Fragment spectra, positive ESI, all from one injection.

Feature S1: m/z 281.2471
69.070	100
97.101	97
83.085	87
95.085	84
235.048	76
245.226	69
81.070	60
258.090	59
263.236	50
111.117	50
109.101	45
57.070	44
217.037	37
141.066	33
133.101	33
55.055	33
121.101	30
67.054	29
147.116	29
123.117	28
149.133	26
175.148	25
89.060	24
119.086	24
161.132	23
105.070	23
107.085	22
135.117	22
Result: Composition C18H33O2+; not identified further. Likely class: Fatty Acyls. Confidence 1.00. It comes off at 2.4 min.

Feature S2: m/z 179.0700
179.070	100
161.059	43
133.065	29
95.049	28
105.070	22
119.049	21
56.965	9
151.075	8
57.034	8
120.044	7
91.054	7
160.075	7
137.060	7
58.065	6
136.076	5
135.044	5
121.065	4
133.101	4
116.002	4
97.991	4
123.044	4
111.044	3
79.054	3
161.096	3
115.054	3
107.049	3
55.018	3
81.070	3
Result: Composition C10H11O3+; not identified further. Confidence 1.00. It comes off at 2.5 min.

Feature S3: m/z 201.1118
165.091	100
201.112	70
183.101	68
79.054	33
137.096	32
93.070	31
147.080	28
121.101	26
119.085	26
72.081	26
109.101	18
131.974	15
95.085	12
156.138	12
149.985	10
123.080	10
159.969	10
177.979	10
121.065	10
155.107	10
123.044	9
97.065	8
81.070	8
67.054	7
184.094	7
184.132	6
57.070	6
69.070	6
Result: Composition C10H17O4+; not identified further. Confidence 1.00. It comes off at 2.5 min.

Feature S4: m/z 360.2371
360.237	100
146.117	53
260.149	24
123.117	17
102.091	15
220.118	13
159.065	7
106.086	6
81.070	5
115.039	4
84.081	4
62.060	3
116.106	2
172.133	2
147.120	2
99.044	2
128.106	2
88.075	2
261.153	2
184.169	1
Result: C18H34NO6+; most likely C18H33NO6 as [M+H]+. No structure assigned. Confidence 0.96. It comes off at 2.5 min.
Possible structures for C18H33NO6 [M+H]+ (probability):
  COC(=O)CCC(=O)OC1CC(C)(C)N(OCC(C)(C)O)C(C)(C)C1: 0.04
  CC(C)(O)CON1C(C)(C)CC(OC(=O)CCCC(=O)O)CC1(C)C: 0.03
  CC1(C)CC(O)CC(C)(C)N1CCOCCOC(=O)CCCC(=O)O (in silico): 0.03
  not listed: 0.90

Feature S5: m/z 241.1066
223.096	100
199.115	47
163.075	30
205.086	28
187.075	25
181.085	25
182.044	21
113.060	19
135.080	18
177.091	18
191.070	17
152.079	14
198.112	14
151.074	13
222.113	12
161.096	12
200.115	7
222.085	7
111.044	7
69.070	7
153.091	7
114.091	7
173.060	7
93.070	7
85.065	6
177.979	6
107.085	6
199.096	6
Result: C12H17O5+; most likely C12H16O5 as [M+H]+. No structure assigned. Confidence 0.97. It comes off at 2.5 min.

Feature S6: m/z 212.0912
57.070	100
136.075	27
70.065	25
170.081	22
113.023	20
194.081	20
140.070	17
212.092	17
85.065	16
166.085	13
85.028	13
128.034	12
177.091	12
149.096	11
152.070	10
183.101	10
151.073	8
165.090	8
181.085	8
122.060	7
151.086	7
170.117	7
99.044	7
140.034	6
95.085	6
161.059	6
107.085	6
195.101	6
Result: Composition C10H14NO4+; not identified further. Confidence 0.99. It comes off at 2.5 min.

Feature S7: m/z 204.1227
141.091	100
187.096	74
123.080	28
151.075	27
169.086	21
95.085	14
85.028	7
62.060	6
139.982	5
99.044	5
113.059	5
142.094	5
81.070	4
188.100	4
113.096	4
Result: Composition C9H18NO4+; not identified further. Confidence 1.00. It comes off at 2.6 min.

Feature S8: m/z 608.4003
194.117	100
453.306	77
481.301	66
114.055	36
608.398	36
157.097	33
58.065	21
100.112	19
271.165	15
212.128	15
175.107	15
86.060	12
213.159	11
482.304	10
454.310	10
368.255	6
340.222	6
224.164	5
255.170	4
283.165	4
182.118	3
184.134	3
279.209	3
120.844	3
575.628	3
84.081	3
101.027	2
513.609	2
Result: C31H54N5O7+; most likely C31H53N5O7 as [M+H]+. No structure assigned. Likely class: Peptidomimetics. Confidence 1.00. It comes off at 2.6 min.
Possible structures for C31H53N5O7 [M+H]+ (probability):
  CCC(C)C1NC(=O)C2CCCN2C(=O)C(C(C)CC)OC(=O)CCNC(=O)C(C)N(C)C(=O)C(C(C)CC)N(C)C1=O: 0.07
  CCC(C)C1N=C(O)C2CCCN2C(=O)C(CC(C)C)OC(=O)CCN=C(O)C(C)N(C)C(=O)C(C(C)CC)N(C)C1=O: 0.06
  not listed: 0.87

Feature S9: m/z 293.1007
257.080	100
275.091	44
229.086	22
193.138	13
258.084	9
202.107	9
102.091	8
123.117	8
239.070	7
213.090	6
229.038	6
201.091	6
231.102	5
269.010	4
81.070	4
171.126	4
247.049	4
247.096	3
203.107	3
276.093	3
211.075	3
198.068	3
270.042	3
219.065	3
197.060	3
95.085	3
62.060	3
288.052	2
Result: [M+H]+ of C15H16O6. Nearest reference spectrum Altenuene, COc1cc(O)c2c(c1)C1=CC(O)C(O)CC1(C)OC2=O; the fit is partial, so an isomer is as likely. Belongs to Benzopyrans. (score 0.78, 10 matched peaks). It comes off at 2.6 min.

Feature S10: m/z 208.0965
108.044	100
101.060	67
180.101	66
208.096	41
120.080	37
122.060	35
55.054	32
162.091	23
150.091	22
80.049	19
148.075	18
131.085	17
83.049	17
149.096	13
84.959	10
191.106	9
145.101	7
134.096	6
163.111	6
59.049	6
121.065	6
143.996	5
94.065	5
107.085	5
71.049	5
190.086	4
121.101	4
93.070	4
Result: Composition C11H14NO3+; not identified further. Confidence 0.99. It comes off at 2.7 min.

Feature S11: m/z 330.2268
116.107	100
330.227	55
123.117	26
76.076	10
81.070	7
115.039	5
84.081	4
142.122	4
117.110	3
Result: C17H32NO5+; most likely C17H31NO5 as [M+H]+. No structure assigned. Likely class: Fatty Acyls. Confidence 0.97. It comes off at 2.7 min.
Possible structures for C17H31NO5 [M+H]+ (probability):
  COCCN1C(C)(C)CC(OC(=O)CCCC(=O)O)CC1(C)C (in silico): 0.09
  COCCN1C(C)(C)CC(OC(=O)CCC(=O)OC)CC1(C)C (in silico): 0.06
  not listed: 0.85

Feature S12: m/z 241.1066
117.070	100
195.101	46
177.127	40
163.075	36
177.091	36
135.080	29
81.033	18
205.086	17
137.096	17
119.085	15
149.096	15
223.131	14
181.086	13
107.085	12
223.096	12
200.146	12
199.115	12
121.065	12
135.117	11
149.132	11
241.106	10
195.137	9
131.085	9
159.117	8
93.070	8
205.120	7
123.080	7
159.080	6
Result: C12H17O5+; most likely C12H16O5 as [M+H]+. No structure assigned. Confidence 0.95. It comes off at 2.7 min.
Possible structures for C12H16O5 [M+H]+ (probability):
  2-carboxyethyl-5-furanpentanoic acid, O=C(O)CCCCc1ccc(CCC(=O)O)o1: 0.18
  3-methyl-5-carboxypropyl-2-furanpropanoic acid, Cc1cc(CCCC(=O)O)oc1CCC(=O)O: 0.04
  not listed: 0.78

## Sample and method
Species: Alternaria
MS platform: Q Exactive
Extract: ethyl acetate
Time: 3 weeks
Material: fungal culture extract
Method: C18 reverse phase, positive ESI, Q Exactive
Project: Chemical and Genetic Fungal Diversity
